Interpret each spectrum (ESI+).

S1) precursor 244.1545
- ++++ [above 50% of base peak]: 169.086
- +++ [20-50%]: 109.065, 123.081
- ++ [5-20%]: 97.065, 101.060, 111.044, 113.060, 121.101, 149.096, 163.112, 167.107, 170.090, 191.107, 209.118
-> Likely formula C12H18O4 ([M+NH4]+, ion C12H22NO4+). Confidence 0.99. Retention 203 s.
Annotated peaks: 97.065 C6H9O+; 101.060 C5H9O2+; 109.065 C7H9O+; 111.044 C6H7O2+; 113.060 C6H9O2+; 121.101 C9H13+; 149.096 C10H13O+; 163.112 C11H15O+; 167.107 C10H15O2+; 169.086 C9H13O3+; 191.107 C12H15O2+; 209.118 C12H17O3+

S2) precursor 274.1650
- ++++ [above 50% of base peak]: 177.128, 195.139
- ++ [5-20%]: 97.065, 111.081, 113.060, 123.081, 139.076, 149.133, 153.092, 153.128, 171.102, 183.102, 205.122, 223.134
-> Best ion formula, uncertain: C13H24NO5+. Confidence 0.75. Retention 203 s.
Annotated peaks: 97.065 C6H9O+; 111.081 C7H11O+; 113.060 C6H9O2+; 139.076 C8H11O2+; 149.133 C11H17+; 153.092 C9H13O2+; 153.128 C10H17O+; 171.102 C9H15O3+; 177.128 C12H17O+; 183.102 C10H15O3+; 195.139 C12H19O2+

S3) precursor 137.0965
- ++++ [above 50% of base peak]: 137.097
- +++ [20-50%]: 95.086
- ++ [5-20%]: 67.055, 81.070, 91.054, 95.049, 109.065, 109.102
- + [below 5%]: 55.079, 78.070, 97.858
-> Composition C9H13O+; not identified further. Confidence 1.00. Retention 203 s.
Annotated peaks: 67.055 C5H7+; 81.070 C6H9+; 91.054 C7H7+; 95.049 C6H7O+; 95.086 C7H11+; 109.065 C7H9O+; 109.102 C8H13+; 137.097 C9H13O+ (precursor)
Chance of each structure for C9H12O [M+H]+: 4-Ethyl-2-methylphenol, CCc1ccc(O)c(C)c1, p=5%; 2-Ethyl-6-methylphenol, CCc1cccc(C)c1O, p=4%; Cc1ccc(C(C)O)cc1, p=4%; 2-Ethyl-4-methylphenol, CCc1cc(C)ccc1O, p=3%; none of these, p=84%

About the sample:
Species: Homo sapiens
MS platform: Q Exactive
Study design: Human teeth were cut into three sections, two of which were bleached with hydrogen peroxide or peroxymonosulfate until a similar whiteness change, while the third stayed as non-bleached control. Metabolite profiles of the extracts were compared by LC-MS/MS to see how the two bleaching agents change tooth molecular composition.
Sample: treatment: no bleaching (control); method: C18 LC-MS/MS positive mode DDA, Q Exactive; material: tooth crown (enamel and dentin)
Project: phase 3 300 human teeth samples
